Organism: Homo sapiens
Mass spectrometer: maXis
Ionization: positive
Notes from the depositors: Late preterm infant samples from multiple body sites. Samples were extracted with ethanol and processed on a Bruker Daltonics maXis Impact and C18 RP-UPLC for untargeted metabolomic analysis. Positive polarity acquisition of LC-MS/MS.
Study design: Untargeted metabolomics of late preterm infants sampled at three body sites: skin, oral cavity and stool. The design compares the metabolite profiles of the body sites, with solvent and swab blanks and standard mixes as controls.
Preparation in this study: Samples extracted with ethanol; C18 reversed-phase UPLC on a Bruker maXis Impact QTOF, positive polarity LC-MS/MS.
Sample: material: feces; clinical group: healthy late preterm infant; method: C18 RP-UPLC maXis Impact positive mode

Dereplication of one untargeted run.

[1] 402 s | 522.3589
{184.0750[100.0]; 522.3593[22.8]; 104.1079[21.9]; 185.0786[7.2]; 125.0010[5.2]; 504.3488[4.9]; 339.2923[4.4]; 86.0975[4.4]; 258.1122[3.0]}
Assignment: [M+H]+ of LPC 18:1, C26H52NO7P (rule-based lipid annotation).
Annotated peaks: m/z 86.0975 C5H12N+ | m/z 104.1079 C5H14NO+ | m/z 125.0010 C2H6O4P+ | m/z 339.2923 C21H39O3+ | m/z 504.3488 C26H51NO6P+ | m/z 522.3593 C26H53NO7P+ (precursor)

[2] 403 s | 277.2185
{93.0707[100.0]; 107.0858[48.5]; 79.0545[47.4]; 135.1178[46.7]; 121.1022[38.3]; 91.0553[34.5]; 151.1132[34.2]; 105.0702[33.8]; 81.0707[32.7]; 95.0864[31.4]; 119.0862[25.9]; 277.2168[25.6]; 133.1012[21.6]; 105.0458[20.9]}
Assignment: Ion formula C18H29O2+; adduct and structure open.
Annotated peaks: m/z 79.0545 C6H7+ | m/z 81.0707 C6H9+ | m/z 91.0553 C7H7+ | m/z 93.0707 C7H9+ | m/z 95.0864 C7H11+ | m/z 105.0702 C8H9+ | m/z 107.0858 C8H11+ | m/z 119.0862 C9H11+ | m/z 121.1022 C9H13+ | m/z 133.1012 C10H13+ | m/z 135.1178 C10H15+ | m/z 151.1132 C10H15O+ | m/z 277.2168 C18H29O2+ (precursor)

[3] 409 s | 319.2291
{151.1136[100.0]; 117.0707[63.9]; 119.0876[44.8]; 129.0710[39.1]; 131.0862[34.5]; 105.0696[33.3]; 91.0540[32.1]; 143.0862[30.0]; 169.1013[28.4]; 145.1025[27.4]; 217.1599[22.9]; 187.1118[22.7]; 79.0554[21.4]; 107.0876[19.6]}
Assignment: Ion formula C20H31O3+; adduct and structure open.
Annotated peaks: m/z 79.0554 C6H7+ | m/z 91.0540 C7H7+ | m/z 105.0696 C8H9+ | m/z 107.0876 C8H11+ | m/z 117.0707 C9H9+ | m/z 119.0876 C9H11+ | m/z 129.0710 C10H9+ | m/z 131.0862 C10H11+ | m/z 143.0862 C11H11+ | m/z 145.1025 C11H13+ | m/z 151.1136 C10H15O+ | m/z 169.1013 C13H13+ | m/z 187.1118 C13H15O+ | m/z 217.1599 C15H21O+

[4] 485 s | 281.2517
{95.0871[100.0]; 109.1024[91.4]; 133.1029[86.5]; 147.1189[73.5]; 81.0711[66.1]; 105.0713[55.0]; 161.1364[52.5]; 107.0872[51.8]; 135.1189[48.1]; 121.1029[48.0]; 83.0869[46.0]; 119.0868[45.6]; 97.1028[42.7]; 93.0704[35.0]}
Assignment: Ion formula C18H33O2+; adduct and structure open.
Annotated peaks: m/z 81.0711 C6H9+ | m/z 83.0869 C6H11+ | m/z 93.0704 C7H9+ | m/z 95.0871 C7H11+ | m/z 97.1028 C7H13+ | m/z 105.0713 C8H9+ | m/z 107.0872 C8H11+ | m/z 109.1024 C8H13+ | m/z 119.0868 C9H11+ | m/z 121.1029 C9H13+ | m/z 133.1029 C10H13+ | m/z 135.1189 C10H15+ | m/z 147.1189 C11H15+

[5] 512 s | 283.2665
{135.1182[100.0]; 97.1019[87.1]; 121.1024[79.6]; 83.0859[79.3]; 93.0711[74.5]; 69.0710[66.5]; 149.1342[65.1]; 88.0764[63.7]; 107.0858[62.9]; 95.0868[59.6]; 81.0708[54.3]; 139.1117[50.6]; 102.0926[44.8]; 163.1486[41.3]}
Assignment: Ion formula C18H35O2+; adduct and structure open.
Annotated peaks: m/z 69.0710 C5H9+ | m/z 81.0708 C6H9+ | m/z 83.0859 C6H11+ | m/z 93.0711 C7H9+ | m/z 95.0868 C7H11+ | m/z 97.1019 C7H13+ | m/z 107.0858 C8H11+ | m/z 121.1024 C9H13+ | m/z 135.1182 C10H15+ | m/z 139.1117 C9H15O+ | m/z 149.1342 C11H17+

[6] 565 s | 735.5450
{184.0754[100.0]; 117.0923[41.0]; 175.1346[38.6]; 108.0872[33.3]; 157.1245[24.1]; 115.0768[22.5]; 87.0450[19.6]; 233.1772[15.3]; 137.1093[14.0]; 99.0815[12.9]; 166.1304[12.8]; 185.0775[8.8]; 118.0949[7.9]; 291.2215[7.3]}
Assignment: Ion formula C42H76N2O6P+; adduct and structure open.
Annotated peaks: m/z 87.0450 C4H7O2+ | m/z 99.0815 C6H11O+ | m/z 115.0768 C6H11O2+ | m/z 117.0923 C6H13O2+ | m/z 157.1245 C9H17O2+ | m/z 175.1346 C9H19O3+
